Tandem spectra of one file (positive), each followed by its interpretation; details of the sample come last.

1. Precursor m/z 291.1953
81.071/36[C6H9+] 93.071/28[C7H9+ loss of C11H18O3] 95.086/39[C7H11+ loss of C11H16O3] 105.070/30[C8H9+ loss of C10H18O3] 107.086/41[C8H11+ loss of C10H16O3] 109.101/27[C8H13+ loss of C10H14O3] 119.086/37[C9H11+ loss of C9H16O3] 121.101/32
133.101/39 145.101/29 147.117/26[C11H15+ loss of C7H12O3] 157.101/26[C12H13+ loss of C6H14O3] 159.117/26[C12H15+ loss of C6H12O3] 185.154/42[C11H21O2+ loss of C7H6O] 231.139/36[C15H19O2+ loss of C3H8O] 245.191/34[C17H25O+ loss of CH2O2]
273.185/89[C18H25O2+ loss of H2O] 291.196/100[precursor]
Result: Composition C18H27O3+; not identified further. Confidence 0.99. It comes off at 9.6 min.
Possible structures for C18H26O3 [M+H]+ (probability): 15,16-bisnor-13-oxo-8(17),11Elabdadien-19-oic acid, C=C1CCC2C(C)(C(=O)O)CCCC2(C)C1C=CC(C)=O, p=0.19 | CC(C=CC1(O)C(C)=C(C(C)C)C(=O)CC1(C)C)=CC=O, p=0.05 | none of these, p=0.76

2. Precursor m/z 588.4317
81.071/3 87.045/8[C4H7O2+] 89.060/100[C4H9O2+] 93.071/3 95.086/4 107.086/3 109.102/3 117.091/6[C6H13O2+]
119.086/3 121.101/2 125.000/9 131.070/3 133.086/53 149.096/2 169.026/5 177.113/16[C8H17O4+]
459.281/3 571.405/3
Result: Likely formula C28H58O11 ([M+NH4]+, ion C28H62NO11+). Class: Organooxygen compounds. Confidence 0.93. It comes off at 9.5 min.
Possible structures for C28H58O11 [M+NH4]+ (probability): CCCCCCCCOCCOCCOCCOCCOCCOCCOCCOCCOCCOCCO, p=0.35 | CCCCC(CC)COCCOCCOCCOCCOCCOCCOCCOCCOCCOCCO, p=0.07 | none of these, p=0.58

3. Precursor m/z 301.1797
81.070/30[C6H9+] 93.070/28[C7H9+] 95.086/42[C7H11+] 105.070/21[C8H9+ loss of C11H16O3] 107.086/33[C8H11+ loss of C11H14O3] 109.102/30[C8H13+ loss of C11H12O3] 119.086/24[C9H11+ loss of C10H14O3] 121.101/24
133.101/32 143.085/21[C11H11+ loss of C8H14O3] 145.101/30 157.101/25[C12H13+ loss of C7H12O3] 159.117/24[C12H15+ loss of C7H10O3] 171.117/24[C13H15+ loss of C6H10O3] 199.111/21[C14H15O+ loss of C5H10O2] 255.174/38[C18H23O+ loss of CH2O2]
283.169/59[C19H23O2+ loss of H2O] 301.179/100[precursor]
Result: Composition C19H25O3+; not identified further. Confidence 1.00. It comes off at 9.6 min.

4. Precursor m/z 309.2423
81.071/49[C6H9+] 93.070/44[C7H9+] 95.086/55[C7H11+] 105.070/30[C8H9+] 107.086/44[C8H11+] 109.102/37[C8H13+] 119.086/34[C9H11+ loss of C10H22O3] 121.102/40
125.096/26[C8H13O+ loss of C11H20O2] 133.101/38 135.117/28[C10H15+ loss of C9H18O3] 145.101/28 151.112/31[C10H15O+ loss of C9H18O2] 165.128/30[C11H17O+ loss of C8H16O2] 273.185/28 277.216/100[C18H29O2+ loss of CH4O]
291.196/45 309.241/57[precursor]
Result: Composition C19H33O3+; not identified further. Confidence 1.00. It comes off at 9.5 min.

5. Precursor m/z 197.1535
81.071/8[C6H9+ loss of C6H12O2] 83.050/4[C5H7O+ loss of C7H14O] 83.086/5[C6H11+ loss of C6H10O2] 95.086/16[C7H11+ loss of C5H10O2] 97.102/5[C7H13+ loss of C5H8O2] 107.086/2[C8H11+ loss of C4H10O2] 109.065/6[C7H9O+ loss of C5H12O] 109.102/8[C8H13+ loss of C4H8O2]
123.081/14[C8H11O+ loss of C4H10O] 127.076/11[C7H11O2+ loss of C5H10] 133.101/2 141.091/5[C8H13O2+ loss of C4H8] 151.148/7[C11H19+ loss of CH2O2] 155.086/3 169.101/3 179.107/3
182.109/3 197.154/100[precursor]
Result: Composition C12H21O2+; not identified further. Confidence 1.00. It comes off at 9.5 min.

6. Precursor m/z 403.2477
81.071/44[C6H9+] 93.070/39[C7H9+] 95.086/60[C7H11+] 107.049/38[C7H7O+] 107.086/75[C8H11+] 109.102/50[C8H13+] 119.086/62[C9H11+] 121.101/57
131.086/35[C10H11+] 133.101/46 145.101/48 147.117/37[C11H15+] 149.096/37[C10H13O+] 159.117/44[C12H15+] 173.096/48[C12H13O+] 213.128/44[C15H17O+ loss of C9H18O4]
385.239/59[C24H33O4+ loss of H2O] 403.251/100[precursor]
Result: Likely formula C24H34O5 ([M+H]+, ion C24H35O5+). Class: Steroids and steroid derivatives. Confidence 0.72. It comes off at 9.6 min.

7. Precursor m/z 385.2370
81.071/32[C6H9+] 93.071/25[C7H9+] 95.086/40[C7H11+] 107.050/25[C7H7O+] 107.086/43[C8H11+] 109.101/39[C8H13+] 111.081/26[C7H11O+] 119.086/39[C9H11+]
121.101/29 123.081/26[C8H11O+] 131.081/33 133.101/34 159.117/28[C12H15+] 171.080/28[C12H11O+] 173.096/27[C12H13O+] 213.128/39[C15H17O+ loss of C9H16O3]
367.227/44[C24H31O3+ loss of H2O] 385.237/100[precursor]
Result: Composition C24H33O4+; not identified further. Confidence 1.00. May be an in-source fragment of scan 6. It comes off at 9.6 min.

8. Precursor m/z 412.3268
87.045/2 89.060/100[C4H9O2+] 95.086/2 103.076/3 133.086/60 177.112/16[C8H17O4+] 195.123/4 239.148/4[C10H23O6+ loss of C10H23NO]
283.175/33[C12H27O7+ loss of C8H19N] 395.300/12[C20H43O7+ loss of NH3]
Result: Likely formula C20H42O7 ([M+NH4]+, ion C20H46NO7+). Class: Organooxygen compounds. Confidence 0.98. It comes off at 9.5 min.
Possible structures for C20H42O7 [M+NH4]+ (probability): CCCCCCCCOCCOCCOCCOCCOCCOCCO, p=0.38 | CCCCC(CC)COCCOCCOCCOCCOCCOCCO, p=0.04 | none of these, p=0.58

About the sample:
Source given for the study: environmental samples
Instrument: Q Exactive
Preparation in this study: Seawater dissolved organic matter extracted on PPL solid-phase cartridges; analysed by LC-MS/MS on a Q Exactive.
Sample: setting: coastal survey (MBHUI); extract: PPL solid phase extraction; material: seawater dissolved organic matter (PPL extract)
Data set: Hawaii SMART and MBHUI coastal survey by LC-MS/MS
Tags: DOM, Hawaii, Non-targeted LC-MS/MS
